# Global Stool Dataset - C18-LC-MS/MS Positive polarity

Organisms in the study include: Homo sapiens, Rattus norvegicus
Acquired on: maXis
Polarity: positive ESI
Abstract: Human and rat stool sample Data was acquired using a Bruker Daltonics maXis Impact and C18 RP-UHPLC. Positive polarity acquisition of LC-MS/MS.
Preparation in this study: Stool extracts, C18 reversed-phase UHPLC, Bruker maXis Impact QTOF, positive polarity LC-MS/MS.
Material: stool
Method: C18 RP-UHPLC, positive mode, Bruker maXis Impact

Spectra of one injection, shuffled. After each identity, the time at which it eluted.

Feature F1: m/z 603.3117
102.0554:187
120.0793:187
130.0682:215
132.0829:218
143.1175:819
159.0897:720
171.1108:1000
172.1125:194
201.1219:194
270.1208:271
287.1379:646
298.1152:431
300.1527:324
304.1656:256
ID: Ion C29H43N6O8+, likely [M+H]+ of C29H42N6O8; structure open. (p = 0.92). Retention 4.71 min.
Peak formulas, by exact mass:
- 304.1656 C16H22N3O3+
- 287.1379 C16H19N2O3+
- 201.1219 C9H17N2O3+
- 143.1175 C7H15N2O+
- 102.0554 C4H8NO2+

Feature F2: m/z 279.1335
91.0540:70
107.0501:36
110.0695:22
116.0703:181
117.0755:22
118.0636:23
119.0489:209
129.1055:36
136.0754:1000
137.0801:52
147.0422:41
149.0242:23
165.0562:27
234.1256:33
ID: tyrosyl-proline, NC(Cc1ccc(O)cc1)C(=O)N1CCCC1C(=O)O or a close isomer (C14H18N2O4, [M+H]+). (p = 0.92). Retention 0.68 min.
Candidates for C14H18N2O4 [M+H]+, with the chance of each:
- 0.92 tyrosyl-proline, NC(Cc1ccc(O)cc1)C(=O)N1CCCC1C(=O)O
- 0.08 other
Peak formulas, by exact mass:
- 136.0754 C8H10NO+ loss of C6H9NO3
- 119.0489 C8H7O+ loss of C6H12N2O3
- 116.0703 C5H10NO2+ loss of C9H9NO2
- 91.0540 C7H7+ loss of C7H12N2O4

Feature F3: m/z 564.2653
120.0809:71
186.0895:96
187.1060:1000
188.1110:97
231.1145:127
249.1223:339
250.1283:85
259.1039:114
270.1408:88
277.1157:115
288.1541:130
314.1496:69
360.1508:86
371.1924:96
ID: Ion C26H38N5O9+, likely [M+H]+ of C26H37N5O9; structure open. (p = 0.94). Retention 2.74 min.
Candidates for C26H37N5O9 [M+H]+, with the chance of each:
- 0.20 CC(NC(=O)C1CCCN1C(=O)C(NC(=O)C(Cc1ccccc1)NC(=O)C(N)CCC(=O)O)C(C)O)C(=O)O (in silico)
- 0.80 other
Peak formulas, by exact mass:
- 371.1924 C16H27N4O6+ loss of C10H11NO3
- 360.1508 C13H22N5O7+
- 314.1496 C17H20N3O3+
- 288.1541 C12H22N3O5+
- 270.1408 C7H20N5O6+
- 259.1039 C9H15N4O5+
- 249.1223 C13H17N2O3+
- 120.0809 C8H10N+

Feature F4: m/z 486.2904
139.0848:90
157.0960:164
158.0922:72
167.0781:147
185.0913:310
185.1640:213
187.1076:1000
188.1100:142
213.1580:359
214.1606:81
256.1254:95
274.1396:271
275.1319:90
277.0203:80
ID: Ion C22H40N5O7+, likely [M+H]+ of C22H39N5O7; structure open. (p = 0.93). Retention 2.17 min.
Candidates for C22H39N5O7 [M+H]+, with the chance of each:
- 0.30 CC(C)CC(NC(=O)C(N)C(C)C)C(=O)NC(CO)C(=O)N1CCCC1C(=O)NC(C)C(=O)O
- 0.05 CCC(C)C(NC(=O)C(N)C(C)C)C(=O)NC(CO)C(=O)N1CCCC1C(=O)NC(C)C(=O)O (in silico)
- 0.65 other
Peak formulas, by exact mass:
- 274.1396 C11H20N3O5+
- 256.1254 C6H18N5O6+
- 187.1076 C8H15N2O3+
- 185.1640 C10H21N2O+
- 185.0913 C8H13N2O3+
- 158.0922 C6H12N3O2+
- 157.0960 C7H13N2O2+

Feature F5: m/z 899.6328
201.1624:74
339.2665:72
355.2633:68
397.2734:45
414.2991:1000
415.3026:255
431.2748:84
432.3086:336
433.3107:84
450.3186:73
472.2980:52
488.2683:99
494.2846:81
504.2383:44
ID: The ion is C52H87N2O10+. (p = 1.00). Retention 7.28 min.
Peak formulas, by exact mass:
- 494.2846 C37H36N+
- 472.2980 C35H38N+
- 450.3186 C26H44NO5+
- 432.3086 C26H42NO4+
- 414.2991 C26H40NO3+
- 397.2734 C26H37O3+
- 355.2633 C24H35O2+
- 339.2665 C24H35O+
- 201.1624 C15H21+

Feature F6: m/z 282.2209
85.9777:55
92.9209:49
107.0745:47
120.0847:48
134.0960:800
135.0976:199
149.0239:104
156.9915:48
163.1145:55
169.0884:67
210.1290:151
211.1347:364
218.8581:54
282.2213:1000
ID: Ion C20H28N+, likely [M+H]+ of C20H27N; structure open. (p = 0.90). Retention 12.20 min.
Candidates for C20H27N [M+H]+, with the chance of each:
- 0.39 N-phenyl-4-(2,4,4-trimethylpentan-2-yl)aniline, CC(C)(C)CC(C)(C)c1ccc(Nc2ccccc2)cc1
- 0.22 DBDPA, CC(C)(C)c1ccc(Nc2ccc(C(C)(C)C)cc2)cc1
- 0.39 other
Peak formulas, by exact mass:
- 282.2213 C20H28N+ precursor
- 211.1347 C15H17N+•
- 134.0960 C9H12N+ loss of C11H16

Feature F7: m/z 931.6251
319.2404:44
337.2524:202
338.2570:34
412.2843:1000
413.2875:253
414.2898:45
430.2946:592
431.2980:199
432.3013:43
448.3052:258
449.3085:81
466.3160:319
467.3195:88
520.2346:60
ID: The ion is C52H87N2O12+. Class: Steroids and steroid derivatives. (p = 1.00). Retention 6.43 min.
Candidates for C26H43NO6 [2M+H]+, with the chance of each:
- 0.30 glycocholic acid, CC(CCC(=O)NCC(=O)O)C1CCC2C3C(O)CC4CC(O)CCC4(C)C3CC(O)C12C
- 0.70 other
Peak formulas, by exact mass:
- 520.2346 C23H38NO12+
- 466.3160 C26H44NO6+
- 448.3052 C26H42NO5+
- 430.2946 C26H40NO4+
- 412.2843 C26H38NO3+
- 337.2524 C24H33O+
- 319.2404 C24H31+

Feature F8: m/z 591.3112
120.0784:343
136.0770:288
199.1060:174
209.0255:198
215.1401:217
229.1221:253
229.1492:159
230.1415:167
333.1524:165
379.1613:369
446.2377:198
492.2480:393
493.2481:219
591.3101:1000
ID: Ion C26H44N6NaO8+, likely [M+Na]+ of C26H44N6O8; structure open. Another ion of the same compound would help confirm this. (p = 0.90). Retention 4.43 min.
Peak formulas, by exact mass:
- 591.3101 C26H44N6NaO8+ precursor
- 493.2481 C23H38N2NaO8+ loss of C3H6N4
- 379.1613 C17H23N4O6+
- 230.1415 C14H18N2O+•
- 229.1221 C15H17O2+
- 215.1401 C13H20NaO+
- 120.0784 C6H11NNa+

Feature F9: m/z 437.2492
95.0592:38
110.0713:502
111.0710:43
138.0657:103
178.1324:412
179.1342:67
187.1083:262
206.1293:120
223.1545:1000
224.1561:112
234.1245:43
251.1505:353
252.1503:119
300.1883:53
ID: Ion C20H33N6O5+, likely [M+H]+ of C20H32N6O5; structure open. (p = 0.94). Retention 0.70 min.
Candidates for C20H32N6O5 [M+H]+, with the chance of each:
- 0.09 CCC(C)C(NC(=O)C(N)Cc1cnc[nH]1)C(=O)N1CCCC1C(=O)NC(C)C(=O)O (in silico)
- 0.04 CC(C)CC(NC(=O)C(N)Cc1cnc[nH]1)C(=O)N1CCCC1C(=O)NC(C)C(=O)O (in silico)
- 0.87 other
Peak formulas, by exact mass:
- 251.1505 C12H19N4O2+ loss of C8H14N2O3
- 187.1083 C8H15N2O3+
- 178.1324 C10H16N3+
- 138.0657 C6H8N3O+
- 110.0713 C5H8N3+

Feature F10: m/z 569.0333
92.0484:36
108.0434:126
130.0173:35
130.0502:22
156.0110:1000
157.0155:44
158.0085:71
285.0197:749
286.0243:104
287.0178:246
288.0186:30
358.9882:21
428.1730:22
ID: The ion is C20H19Cl2N8O4S2+. (p = 1.00). Retention 3.62 min.
Peak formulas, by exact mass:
- 108.0434 C6H6NO+

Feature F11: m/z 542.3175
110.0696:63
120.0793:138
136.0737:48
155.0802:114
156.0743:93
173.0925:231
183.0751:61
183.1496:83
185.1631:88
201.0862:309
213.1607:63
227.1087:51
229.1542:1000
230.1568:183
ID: Ion C25H44N5O8+, likely [M+H]+ of C25H43N5O8; structure open. Class: Polypeptides. (p = 0.93). Retention 4.12 min.
Peak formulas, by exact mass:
- 229.1542 C11H21N2O3+
- 201.0862 C8H13N2O4+
- 183.1496 C10H19N2O+
- 183.0751 C8H11N2O3+
- 173.0925 C7H13N2O3+
- 155.0802 C7H11N2O2+

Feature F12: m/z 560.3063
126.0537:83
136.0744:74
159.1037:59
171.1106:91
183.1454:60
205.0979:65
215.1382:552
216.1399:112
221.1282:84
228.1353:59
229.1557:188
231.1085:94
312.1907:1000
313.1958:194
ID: Ion C28H42N5O7+, likely [M+H]+ of C28H41N5O7; structure open. (p = 0.92). Retention 3.83 min.
Candidates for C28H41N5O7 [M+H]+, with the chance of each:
- 0.22 CC(C)C(NC(=O)C1CCCN1C(=O)C1CCCN1C(=O)C(NC(=O)C(N)Cc1ccccc1)C(C)O)C(=O)O (in silico)
- 0.78 other
Peak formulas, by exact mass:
- 312.1907 C15H26N3O4+
- 231.1085 C8H15N4O4+
- 229.1557 C14H19N3+•
- 221.1282 C12H17N2O2+
- 215.1382 C10H19N2O3+
- 136.0744 C8H10NO+
- 126.0537 C6H8NO2+

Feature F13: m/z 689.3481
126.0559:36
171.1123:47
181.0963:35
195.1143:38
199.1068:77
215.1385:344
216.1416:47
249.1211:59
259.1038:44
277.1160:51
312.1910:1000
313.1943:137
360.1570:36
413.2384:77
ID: Ion C33H49N6O10+, likely [M+H]+ of C33H48N6O10; structure open. (p = 0.96). Retention 3.99 min.
Candidates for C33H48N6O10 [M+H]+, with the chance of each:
- 0.21 CC(C)C(NC(=O)C1CCCN1C(=O)C1CCCN1C(=O)C(NC(=O)C(Cc1ccccc1)NC(=O)C(N)CCC(=O)O)C(C)O)C(=O)O (in silico)
- 0.79 other
Peak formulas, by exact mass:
- 312.1910 C15H26N3O4+
- 259.1038 C9H15N4O5+
- 215.1385 C10H19N2O3+
- 199.1068 C9H15N2O3+
- 171.1123 C8H15N2O2+

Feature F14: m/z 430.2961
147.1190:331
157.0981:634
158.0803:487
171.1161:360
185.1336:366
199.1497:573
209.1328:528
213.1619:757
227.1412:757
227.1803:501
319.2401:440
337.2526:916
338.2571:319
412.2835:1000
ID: The ion is C26H40NO4+. (p = 0.94). Retention 6.39 min.
Peak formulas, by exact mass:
- 412.2835 C26H38NO3+ loss of H2O
- 337.2526 C24H33O+ loss of C2H7NO3
- 319.2401 C24H31+ loss of C2H9NO4
- 227.1412 C16H19O+
- 213.1619 C16H21+
- 209.1328 C16H17+
- 171.1161 C13H15+
- 158.0803 C7H12NO3+

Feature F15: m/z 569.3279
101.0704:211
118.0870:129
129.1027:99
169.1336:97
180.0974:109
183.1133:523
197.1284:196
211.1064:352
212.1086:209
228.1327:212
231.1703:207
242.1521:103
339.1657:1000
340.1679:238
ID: Ion C26H45N6O8+, likely [M+H]+ of C26H44N6O8; structure open. (p = 0.94). Retention 4.41 min.
Candidates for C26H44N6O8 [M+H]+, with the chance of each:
- 0.08 CCC(C)C(NC(=O)C(CCC(N)=O)NC(=O)C(NC(=O)C1CCC(=O)N1)C(C)C)C(=O)NC(C(=O)O)C(C)C (in silico)
- 0.04 CC(C)CC(NC(=O)C(CCC(N)=O)NC(=O)C(NC(=O)C1CCC(=O)N1)C(C)C)C(=O)NC(C(=O)O)C(C)C (in silico)
- 0.88 other
Peak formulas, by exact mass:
- 339.1657 C15H23N4O5+
- 242.1521 C16H20NO+
- 231.1703 C11H23N2O3+
- 228.1327 C10H18N3O3+
- 211.1064 C10H15N2O3+
- 197.1284 C10H17N2O2+
- 183.1133 C9H15N2O2+
- 180.0974 C5H14N3O4+
- 169.1336 C9H17N2O+
- 129.1027 C6H13N2O+
- 118.0870 C5H12NO2+
- 101.0704 C4H9N2O+

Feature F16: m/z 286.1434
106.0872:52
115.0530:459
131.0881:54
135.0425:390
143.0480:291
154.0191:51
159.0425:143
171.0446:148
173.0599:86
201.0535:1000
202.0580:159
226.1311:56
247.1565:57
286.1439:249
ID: The ion is C17H20NO3+. Class: Benzodioxoles. (p = 1.00). Retention 7.56 min.
Peak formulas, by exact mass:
- 286.1439 C17H20NO3+ precursor
- 201.0535 C12H9O3+ loss of C5H11N
- 173.0599 C11H9O2+ loss of C6H11NO
- 171.0446 C11H7O2+ loss of C6H13NO
- 159.0425 C10H7O2+ loss of C7H13NO
- 143.0480 C10H7O+ loss of C7H13NO2
- 115.0530 C9H7+ loss of C8H13NO3

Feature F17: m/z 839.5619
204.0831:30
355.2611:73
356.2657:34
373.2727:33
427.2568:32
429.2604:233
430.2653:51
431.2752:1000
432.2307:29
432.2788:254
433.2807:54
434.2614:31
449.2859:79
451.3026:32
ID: The ion is C48H80NaO10+. Class: Steroids and steroid derivatives. (p = 1.00). Retention 6.06 min.

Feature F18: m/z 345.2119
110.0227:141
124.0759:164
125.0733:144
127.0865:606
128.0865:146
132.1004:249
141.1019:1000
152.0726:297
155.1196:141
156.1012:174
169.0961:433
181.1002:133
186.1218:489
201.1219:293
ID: Ion C15H29N4O5+, likely [M+H]+ of C15H28N4O5; structure open. (p = 0.92). Retention 2.44 min.
Candidates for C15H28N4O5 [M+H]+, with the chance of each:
- 0.19 Asn-Val-Leu, CC(C)CC(NC(=O)C(NC(=O)C(N)CC(N)=O)C(C)C)C(=O)O
- 0.05 Asn-Val-Ile, CCC(C)C(NC(=O)C(NC(=O)C(N)CC(N)=O)C(C)C)C(=O)O
- 0.76 other
Peak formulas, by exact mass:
- 201.1219 C9H17N2O3+ loss of C6H12N2O2
- 169.0961 C8H13N2O2+ loss of C7H16N2O3
- 156.1012 C8H14NO2+ loss of C7H15N3O3
- 141.1019 C7H13N2O+
- 127.0865 C6H11N2O+
- 124.0759 C7H10NO+
- 110.0227 C5H4NO2+

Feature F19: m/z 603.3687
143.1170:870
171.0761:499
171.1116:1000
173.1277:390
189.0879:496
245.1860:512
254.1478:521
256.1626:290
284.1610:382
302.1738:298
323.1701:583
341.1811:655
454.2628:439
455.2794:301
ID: Ion C27H51N6O9+, likely [M+H]+ of C27H50N6O9; structure open. (p = 0.90). Retention 4.19 min.
Peak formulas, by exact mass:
- 455.2794 C17H39N6O8+ loss of C10H12O
- 454.2628 C21H36N5O6+ loss of C6H15NO3
- 302.1738 C18H24NO3+
- 256.1626 C10H20N6O2+•
- 245.1860 C12H25N2O3+
- 189.0879 C8H9N6+
- 173.1277 C8H17N2O2+
- 171.1116 C8H15N2O2+
- 171.0761 C7H11N2O3+
- 143.1170 C7H15N2O+

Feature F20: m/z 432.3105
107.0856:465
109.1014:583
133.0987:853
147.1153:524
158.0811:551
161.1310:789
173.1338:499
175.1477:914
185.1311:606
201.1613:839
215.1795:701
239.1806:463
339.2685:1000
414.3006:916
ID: The ion is C26H42NO4+. Class: Steroids and steroid derivatives. (p = 1.00). Retention 7.26 min.
Peak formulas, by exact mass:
- 414.3006 C26H40NO3+ loss of H2O
- 339.2685 C24H35O+ loss of C2H7NO3
- 215.1795 C16H23+
- 185.1311 C14H17+
- 175.1477 C13H19+
- 161.1310 C12H17+
- 158.0811 C7H12NO3+
- 147.1153 C11H15+
- 109.1014 C8H13+
- 107.0856 C8H11+

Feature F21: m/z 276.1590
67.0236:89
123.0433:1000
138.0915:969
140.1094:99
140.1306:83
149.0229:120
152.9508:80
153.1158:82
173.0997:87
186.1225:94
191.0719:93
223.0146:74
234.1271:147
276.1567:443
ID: Ion C16H22NO3+, likely [M+H]+ of C16H21NO3; structure open. (p = 0.93). Retention 5.42 min.
Peak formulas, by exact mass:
- 276.1567 C16H22NO3+ precursor
- 149.0229 C8H5O3+ loss of C8H17N
- 138.0915 C8H12NO+ loss of C8H10O2
- 123.0433 C7H7O2+ loss of C9H15NO
